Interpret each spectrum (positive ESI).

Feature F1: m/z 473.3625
55.0547  75 C4H7+
64.9778  206
67.0546  89 C5H7+
79.0545  80 C6H7+
81.0700  241 C6H9+
83.9809  65
93.0700  91 C7H9+
95.0856  195 C7H11+
105.0698  173 C8H9+
131.0856  148 C10H11+
133.1014  94
145.1015  103 C11H13+
169.1011  70 C13H13+
200.9513  100
284.1244  70
331.2618  89
332.3674  75
397.7681  77
437.3422  114 C30H45O2+ (2 H2O lost)
455.3500  126
471.0787  87
473.3647  999 precursor
ID: Composition C30H49O4+; not identified further. Estimated probability 0.99. Retention time: 524 s.

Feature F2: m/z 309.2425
55.0547  187 C4H7+
67.0544  303 C5H7+
69.0702  200 C5H9+
71.0858  327 C5H11+
79.0543  205 C6H7+
81.0700  472 C6H9+
83.0857  171 C6H11+
93.0700  363 C7H9+
95.0854  303 C7H11+
97.1012  208 C7H13+
99.0804  308 C6H11O+
107.0855  343 C8H11+
109.1013  259 C8H13+
113.0962  211 C7H13O+
119.0854  177 C9H11+
121.1010  237
125.0958  236 C8H13O+
135.1169  183
151.1120  336 C10H15O+
165.1276  255 C11H17O+
277.2162  999 C18H29O2+ (CH4O lost)
309.2423  200 precursor
ID: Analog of FA 18:3;O; mass difference +14.0157, +CH2. So [M+H]+ of C19H32O3. Likely change: one more CH2 (methylated form or homolog). The link is tentative. Retention time: 526 s.

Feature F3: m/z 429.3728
57.0705  95 C4H9+
69.0703  89 C5H9+
71.0858  75 C5H11+
81.0701  71 C6H9+
95.0857  170 C7H11+
97.1012  83 C7H13+
105.0698  83 C8H9+
107.0855  56 C8H11+
109.1012  118 C8H13+
119.0854  66 C9H11+
121.1015  81
123.1166  54 C9H15+
133.1014  163
135.1169  94
147.1170  58 C11H15+
149.0964  57 C10H13O+
157.1013  167 C12H13+
159.1171  98 C12H15+
163.1118  62 C11H15O+
393.3510  185 C29H45+ (2 H2O lost)
411.3624  999 C29H47O+ (H2O lost)
429.3750  266 precursor
ID: Ion C29H49O2+, likely [M+H]+ of C29H48O2; structure open. Estimated probability 0.74. Retention time: 535 s.
Possible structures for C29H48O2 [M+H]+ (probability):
  6alpha-hydroxystigmast-4-en-3-one, CCC(CCC(C)C1CCC2C3CC(O)C4=CC(=O)CCC4(C)C3CCC12C)C(C)C (6%)
  CCC(CCC(C)C1CCC2C3C(=O)C=C4CC(O)CCC4(C)C3CCC12C)C(C)C (6%)
  something else (88%)

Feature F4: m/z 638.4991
67.0546  471 C5H7+
69.0702  283 C5H9+
71.0858  309 C5H11+
79.0543  345 C6H7+
81.0700  619 C6H9+
83.0857  258 C6H11+
93.0699  566 C7H9+
95.0855  478 C7H11+
99.0806  305 C6H11O+
105.0699  286 C8H9+
107.0854  407 C8H11+
109.1012  384 C8H13+
119.0855  278 C9H11+
121.1012  347
133.1012  325
135.1169  307
139.1115  379 C9H15O+
149.1325  277 C11H17+
151.1116  306 C10H15O+
161.1325  330 C12H17+
259.2051  255 C18H27O+
277.2164  999 C18H29O2+
ID: Ion formula probably C37H68NO7+. Estimated probability 0.79. Retention time: 543 s.

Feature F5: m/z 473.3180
57.0704  97 C4H9+
64.9777  12
147.1169  12
200.9530  13
249.0676  291 C13H14O3P+
305.1302  518 C17H22O3P+
361.1928  999 C21H30O3P+
417.2556  263 C25H38O3P+ (C4H8 lost)
417.3109  11
473.3177  39 precursor
ID: Ion C29H46O3P+, likely [M+H]+ of C29H45O3P; structure open. Likely class: Benzene and substituted derivatives. Estimated probability 0.92. Retention time: 544 s.
Possible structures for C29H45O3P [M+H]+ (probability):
  CC(C)(C)c1ccc(OP(C)(=O)Oc2ccc(C(C)(C)C)cc2C(C)(C)C)c(C(C)(C)C)c1 (25%)
  bis(2,4-ditert-butylphenyl) methyl phosphite, COP(Oc1ccc(C(C)(C)C)cc1C(C)(C)C)Oc1ccc(C(C)(C)C)cc1C(C)(C)C (14%)
  Cc1cc(C(C)(C)C)c(OP(O)Oc2ccc(C(C)(C)C)cc2C(C)(C)C)c(C(C)(C)C)c1 (11%)
  something else (50%)

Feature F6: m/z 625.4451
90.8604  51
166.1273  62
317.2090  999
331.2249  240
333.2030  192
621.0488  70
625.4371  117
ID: No confident match or formula. Retention time: 545 s.

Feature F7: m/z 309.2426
55.0547  243 C4H7+
67.0546  296 C5H7+
69.0703  219 C5H9+
71.0859  343 C5H11+
79.0544  218 C6H7+
81.0701  294 C6H9+
83.0857  242 C6H11+
91.0544  162 C7H7+
93.0699  328 C7H9+
95.0856  414 C7H11+
97.1013  171 C7H13+
99.0805  325 C6H11O+
107.0856  267 C8H11+
109.1013  193 C8H13+
111.0803  161 C7H11O+
121.1011  192
133.1008  168
151.1120  217 C10H15O+
161.1321  168 C12H17+
241.1955  163
277.2163  999 C18H29O2+ (CH4O lost)
309.2422  219 precursor
ID: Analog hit: FA 18:3;O | [M+H]+ | delta +14.0157 | +CH2. That gives C19H32O3 ([M+H]+). Reads as one more CH2 (methylated form or homolog). The scaffold is a hypothesis. Retention time: 549 s.

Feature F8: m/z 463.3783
57.0704  338 C4H9+
69.0702  161 C5H9+
71.0858  327 C5H11+
81.0701  120 C6H9+
83.0856  129 C6H11+
85.1013  220 C6H13+
95.0854  138 C7H11+
97.1011  150 C7H13+
109.0647  126 C7H9O+
109.1012  86 C8H13+
111.1168  95 C8H15+
123.0805  115 C8H11O+
125.0597  127 C7H9O2+
127.0753  579 C7H11O2+
139.0754  999 C8H11O2+
151.0757  71 C9H11O2+
177.0910  179 C11H13O2+
319.2994  129 C22H39O+
347.3309  166 C24H43O+
417.3733  191 C28H49O2+ (CH2O2 lost)
445.3674  360 C29H49O3+ (H2O lost)
463.3782  282 precursor
ID: Composition C29H51O4+; not identified further. Estimated probability 0.98. Retention time: 554 s.

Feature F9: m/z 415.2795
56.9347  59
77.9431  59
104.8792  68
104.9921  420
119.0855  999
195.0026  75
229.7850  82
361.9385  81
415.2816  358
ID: Unknown. Retention time: 555 s.

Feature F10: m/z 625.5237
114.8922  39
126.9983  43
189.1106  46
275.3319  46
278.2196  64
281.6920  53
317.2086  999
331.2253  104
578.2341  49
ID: Unknown. Retention time: 564 s.

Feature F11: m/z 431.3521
57.0704  219 C4H9+
69.0704  69 C5H9+
71.0857  204 C5H11+
81.0700  93 C6H9+
85.1013  125 C6H13+
97.1015  52 C7H13+
137.0599  72 C8H9O2+
141.9766  48
151.0755  275 C9H11O2+
165.0545  108 C9H9O3+
165.0910  116 C10H13O2+
167.0704  999 C9H11O3+
177.0900  73
179.0540  45
179.0692  60
181.0856  78 C10H13O3+
189.0909  89 C12H13O2+
193.0858  146 C11H13O3+
203.1066  81 C13H15O2+
207.1021  88 C12H15O3+
217.1225  47 C14H17O2+
431.3539  291 precursor
ID: Composition C28H47O3+; not identified further. Estimated probability 0.99. Retention time: 587 s.

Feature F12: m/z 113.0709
57.0452  19
58.0656  999 C3H8N+ (C2HNO lost)
69.0450  361 C3H5N2+ (C2H4O lost)
72.0811  87
82.9202  10
83.0606  53 C4H7N2+ (CH2O lost)
85.0761  168 C4H9N2+ (CO lost)
95.0602  25
113.0709  578 precursor
ID: Composition C5H9N2O+; not identified further. Estimated probability 1.00. Retention time: 705 s.

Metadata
Source given for the study: environmental samples
Mass spectrometer: Q Exactive
Preparation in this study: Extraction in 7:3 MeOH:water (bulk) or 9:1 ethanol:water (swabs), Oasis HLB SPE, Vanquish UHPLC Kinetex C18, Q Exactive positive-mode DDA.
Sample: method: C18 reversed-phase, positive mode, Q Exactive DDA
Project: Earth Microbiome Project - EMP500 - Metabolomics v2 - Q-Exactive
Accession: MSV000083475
